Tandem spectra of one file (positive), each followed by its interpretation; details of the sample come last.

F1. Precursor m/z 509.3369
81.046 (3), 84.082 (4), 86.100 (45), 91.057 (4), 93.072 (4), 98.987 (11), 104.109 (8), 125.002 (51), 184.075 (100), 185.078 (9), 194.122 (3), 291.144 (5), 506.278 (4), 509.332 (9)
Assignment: Ion formula C24H50N2O7P+; adduct and structure open. Observed at 2.8 min.
Chance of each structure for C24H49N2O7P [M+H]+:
  CCCCCCCCCCCCCCCC(=O)NC(COP(=O)([O-])OCC[N+](C)(C)C)C(=O)O 0.14
  other 0.86

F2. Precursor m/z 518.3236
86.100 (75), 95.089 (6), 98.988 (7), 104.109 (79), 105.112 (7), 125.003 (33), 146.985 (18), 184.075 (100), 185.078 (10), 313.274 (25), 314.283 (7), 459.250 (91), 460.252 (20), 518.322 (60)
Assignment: Fragments: 459.250 C21H41NaO7P+, 313.274 C19H37O3+, 146.985 C4H4O4P+. Ion formula C24H50NNaO7P+; adduct and structure open. Class: Glycerophospholipids. Observed at 3.0 min.

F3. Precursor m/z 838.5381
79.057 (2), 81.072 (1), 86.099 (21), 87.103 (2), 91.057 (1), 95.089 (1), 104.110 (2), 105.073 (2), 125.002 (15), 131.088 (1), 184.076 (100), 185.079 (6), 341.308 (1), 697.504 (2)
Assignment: Formula only (level 4): ion C49H77NO8P+; adduct uncertain. Observed at 4.2 min.

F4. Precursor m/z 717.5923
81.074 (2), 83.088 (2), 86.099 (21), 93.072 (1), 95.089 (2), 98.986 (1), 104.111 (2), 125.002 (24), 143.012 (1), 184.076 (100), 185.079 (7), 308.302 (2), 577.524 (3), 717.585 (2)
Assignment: C40H81N2O6P, seen as [M+H]+: SM 35:1;O2. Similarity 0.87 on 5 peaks. Observed at 5.4 min.

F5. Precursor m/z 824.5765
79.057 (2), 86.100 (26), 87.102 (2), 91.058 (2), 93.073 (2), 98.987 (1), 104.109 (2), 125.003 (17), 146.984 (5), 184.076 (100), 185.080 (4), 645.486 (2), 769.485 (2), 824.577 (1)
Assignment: [M+H]+ of PC 38:5;O, C46H82NO9P. Observed at 5.4 min.

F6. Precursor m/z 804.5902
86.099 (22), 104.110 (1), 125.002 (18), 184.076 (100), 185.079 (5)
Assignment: Likely formula C47H82NO7P ([M+H]+, ion C47H83NO7P+). Class: Glycerophospholipids. Observed at 5.9 min.

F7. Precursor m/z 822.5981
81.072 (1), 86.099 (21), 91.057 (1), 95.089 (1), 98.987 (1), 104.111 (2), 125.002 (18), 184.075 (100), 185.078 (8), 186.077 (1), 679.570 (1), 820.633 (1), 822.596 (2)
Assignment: Ion formula C47H85NO8P+; adduct and structure open. Observed at 6.0 min.

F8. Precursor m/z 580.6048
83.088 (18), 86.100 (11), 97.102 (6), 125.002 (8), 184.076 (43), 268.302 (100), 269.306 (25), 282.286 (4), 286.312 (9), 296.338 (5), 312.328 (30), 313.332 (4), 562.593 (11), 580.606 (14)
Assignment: Main product ions: 312.328 C20H42NO+, 268.302 C18H38N+. Ion C38H78NO2+; neutral C38H77NO2, RDBE 1; structure open. Observed at 7.4 min.

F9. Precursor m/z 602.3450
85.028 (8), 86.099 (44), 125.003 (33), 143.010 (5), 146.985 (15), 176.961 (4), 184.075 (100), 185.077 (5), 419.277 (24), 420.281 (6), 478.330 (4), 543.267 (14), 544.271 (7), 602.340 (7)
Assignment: Ion formula C28H54NNaO9P+; adduct and structure open. Another ion of the same compound would help confirm this. Observed at 8.8 min.

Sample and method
Source: Mus musculus
Mass spectrometer: maXis
Study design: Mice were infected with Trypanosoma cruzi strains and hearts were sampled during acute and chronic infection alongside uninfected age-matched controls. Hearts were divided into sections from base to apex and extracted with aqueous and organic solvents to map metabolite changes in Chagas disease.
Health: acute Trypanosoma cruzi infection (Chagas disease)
Material: heart tissue
Project: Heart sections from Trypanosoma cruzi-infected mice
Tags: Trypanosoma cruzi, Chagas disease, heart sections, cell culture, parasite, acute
